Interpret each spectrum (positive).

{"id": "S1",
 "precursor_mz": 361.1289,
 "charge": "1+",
 "peak_list": [[127.0391,31,"C6H7O3+"],[133.0648,14,"C9H9O+"],[161.0598,100,"C10H9O2+"],[175.0755,62,"C11H11O2+"],[193.0864,9,"C11H13O3+"],[203.0704,82,"C12H11O3+"],[329.1024,4]]}
Assignment: C19H21O7+; most likely C19H20O7 as [M+H]+. No structure assigned. Retention 8.7 min.

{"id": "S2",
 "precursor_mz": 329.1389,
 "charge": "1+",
 "peak_list": [[98.9843,23],[107.0493,100,"C7H7O+"],[181.0500,8,"C9H9O4+"],[181.0856,8,"C10H13O3+"],[205.0862,3],[223.0968,59,"C12H15O4+"],[329.1388,24,"precursor"]]}
Assignment: The ion is C19H21O5+. Retention 10.8 min.

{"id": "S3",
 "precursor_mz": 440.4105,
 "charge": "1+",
 "peak_list": [[57.0704,5,"C4H9+"],[62.0605,15,"C2H8NO+"],[81.0702,6,"C6H9+"],[84.0810,5,"C5H10N+"],[85.0652,6,"C5H9O+"],[102.0915,21,"C5H12NO+"],[123.1172,7,"C9H15+"],[177.1212,4],[283.2633,61,"C18H35O2+"],[300.2906,13,"C18H38NO2+"],[340.3217,91,"C21H42NO2+"],[440.4103,100,"precursor"]]}
Assignment: C27H54NO3+; most likely C27H53NO3 as [M+H]+. No structure assigned. Class: Fatty Acyls. Retention 10.6 min.
Chance of each structure for C27H53NO3 [M+H]+: CCCCCCCCCCCCCCCC(=O)OCCN1C(C)(C)CC(O)CC1(C)C (in silico): 0.20; not listed: 0.80

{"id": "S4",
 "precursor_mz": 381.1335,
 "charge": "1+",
 "peak_list": [[91.0544,4,"C7H7+"],[107.0492,100,"C7H7O+"],[119.0490,16,"C8H7O+"],[137.0597,12,"C8H9O2+"],[153.0184,4,"C7H5O4+"],[161.0594,3],[169.0498,6,"C8H9O4+"],[213.0912,94,"C14H13O2+"],[227.0703,13,"C14H11O3+"],[245.0814,7,"C14H13O4+"],[269.0815,38,"C16H13O4+"],[275.0916,13,"C15H15O5+"],[287.0913,23,"C16H15O5+"]]}
Assignment: The ion is best explained as C22H21O6+. Retention 8.9 min.

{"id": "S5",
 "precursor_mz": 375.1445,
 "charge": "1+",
 "peak_list": [[107.0492,100,"C7H7O+"],[181.0498,13,"C9H9O4+"],[223.0602,17,"C11H11O5+"],[329.1019,10,"C18H17O6+"]]}
Assignment: C20H23O7+; most likely C20H22O7 as [M+H]+. No structure assigned. Retention 9.6 min.

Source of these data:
MS platform: Q Exactive
Study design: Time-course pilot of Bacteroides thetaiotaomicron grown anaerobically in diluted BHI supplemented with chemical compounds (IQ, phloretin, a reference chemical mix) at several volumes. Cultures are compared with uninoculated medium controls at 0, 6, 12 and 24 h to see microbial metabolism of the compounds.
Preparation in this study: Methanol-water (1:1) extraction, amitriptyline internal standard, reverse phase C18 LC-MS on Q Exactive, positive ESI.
Sample metadata: method: C18 reverse phase, positive ESI, Q Exactive; treatment: phloretin; medium: diluted BHI; setting: anaerobic; extract: methanol-water (1:1); run type: medium control; time: 0 h
Study: Bacteroides thetaiotaomicron
